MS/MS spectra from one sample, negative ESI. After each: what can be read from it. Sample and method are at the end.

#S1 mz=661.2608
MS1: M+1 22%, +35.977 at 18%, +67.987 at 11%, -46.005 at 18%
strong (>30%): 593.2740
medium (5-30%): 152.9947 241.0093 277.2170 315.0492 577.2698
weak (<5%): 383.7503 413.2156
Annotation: Ion formula C28H47NaO14P-; adduct and structure open. Class: Glycerophospholipids. Another ion of the same compound would help confirm this. It comes off at 7.0 min. CE 30.
Peak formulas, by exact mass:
  593.2740 C27H46O12P- loss of CHNaO2
  277.2170 C18H29O2-
  241.0093 C4H11NaO8P-

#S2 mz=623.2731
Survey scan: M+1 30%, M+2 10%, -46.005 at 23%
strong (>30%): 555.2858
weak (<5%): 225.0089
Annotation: Ion formula C26H48NaO13S-; adduct and structure open. Another ion of the same compound would help confirm this. It comes off at 7.6 min. CE 30.
Peak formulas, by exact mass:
  555.2858 C25H47O11S- loss of CHNaO2

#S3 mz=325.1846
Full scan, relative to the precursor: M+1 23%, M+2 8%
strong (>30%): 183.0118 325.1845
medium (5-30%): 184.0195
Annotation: Ion C18H29O3S-, likely [M-H]- of C18H30O3S; structure open. It comes off at 7.6 min. CE 30.
Possible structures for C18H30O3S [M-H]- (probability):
  4-dodecan-3-ylbenzenesulfonic acid, CCCCCCCCCC(CC)c1ccc(S(=O)(=O)O)cc1, p=0.09
  4-dodecan-6-ylbenzenesulfonic acid, CCCCCCC(CCCCC)c1ccc(S(=O)(=O)O)cc1, p=0.09
  4-dodecan-2-ylbenzenesulfonic acid, CCCCCCCCCCC(C)c1ccc(S(=O)(=O)O)cc1, p=0.06
  Dodecylbenzenesulfonic acid, CCCCCCCCCCCCc1ccc(S(=O)(=O)O)cc1, p=0.05
  something else, p=0.71
Peak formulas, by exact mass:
  325.1845 C18H29O3S- precursor
  184.0195 C8H8O3S-•
  183.0118 C8H7O3S-

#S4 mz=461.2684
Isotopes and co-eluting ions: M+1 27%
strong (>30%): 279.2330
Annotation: Ion C23H42O7P-, likely [M-H]- of C23H43O7P; structure open. Class: Glycerophospholipids. It comes off at 8.0 min. CE 30.
Possible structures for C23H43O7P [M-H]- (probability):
  CCCCCC=CCC=CCCCCCCCC(=O)OCC(O)COP(=O)(O)OCC, p=0.50
  CCCCCC=CCC=CCCCCCCCC(=O)OC(CO)COP(=O)(O)OCC (in silico), p=0.04
  something else, p=0.46
Peak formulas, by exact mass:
  279.2330 C18H31O2-

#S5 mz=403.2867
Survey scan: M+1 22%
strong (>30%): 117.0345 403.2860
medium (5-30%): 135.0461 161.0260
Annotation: Ion C25H39O4-, likely [M-H]- of C25H40O4; structure open. It comes off at 8.2 min. CE 30.
Possible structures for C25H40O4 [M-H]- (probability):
  bis(2-ethylhexyl) 2-phenylpropanedioate, CCCCC(CC)COC(=O)C(C(=O)OCC(CC)CCCC)c1ccccc1, p=0.12
  hexadecyl 3-(3,5-dihydroxyphenyl)prop-2-enoate, CCCCCCCCCCCCCCCCOC(=O)C=Cc1cc(O)cc(O)c1, p=0.10
  something else, p=0.78
Peak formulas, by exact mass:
  403.2860 C25H39O4- precursor
  117.0345 C8H5O-

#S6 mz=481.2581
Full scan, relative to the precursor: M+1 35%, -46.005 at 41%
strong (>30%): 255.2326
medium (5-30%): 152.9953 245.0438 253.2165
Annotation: Ion formula C22H42O9P-; adduct and structure open. It comes off at 8.3 min. CE 30.
Peak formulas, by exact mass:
  255.2326 C16H31O2-
  253.2165 C16H29O2-
  152.9953 C3H6O5P-

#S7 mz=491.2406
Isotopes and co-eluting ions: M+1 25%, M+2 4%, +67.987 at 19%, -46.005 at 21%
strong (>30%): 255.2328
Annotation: Ion formula C21H41NaO9P-; adduct and structure open. Another ion of the same compound would help confirm this. It comes off at 8.4 min. CE 30.
Peak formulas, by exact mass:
  255.2328 C16H31O2-

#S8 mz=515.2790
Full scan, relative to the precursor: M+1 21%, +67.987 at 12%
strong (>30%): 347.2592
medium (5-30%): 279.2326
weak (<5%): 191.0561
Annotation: Level 4: C26H45O8P | [M-H]-. It comes off at 9.0 min. CE 30.
Peak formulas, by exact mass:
  347.2592 C22H35O3-
  279.2326 C18H31O2-

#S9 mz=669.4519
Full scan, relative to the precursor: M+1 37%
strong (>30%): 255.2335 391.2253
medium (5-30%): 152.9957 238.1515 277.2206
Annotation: Ion formula C37H66O8P-; adduct and structure open. Class: Glycerophospholipids. It comes off at 10.7 min. CE 30.
Peak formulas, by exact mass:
  391.2253 C19H36O6P-
  255.2335 C16H31O2-
  152.9957 C3H6O5P-

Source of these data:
Organism or sample type: Ipomoea batatas
Instrument: Shimadzu LCMS-9030
Material: leaves
Extract: 80% methanol
Strain: Jane
Method: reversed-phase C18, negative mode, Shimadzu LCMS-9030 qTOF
Sample metadata: sample source: leaves Biological Replication
Project: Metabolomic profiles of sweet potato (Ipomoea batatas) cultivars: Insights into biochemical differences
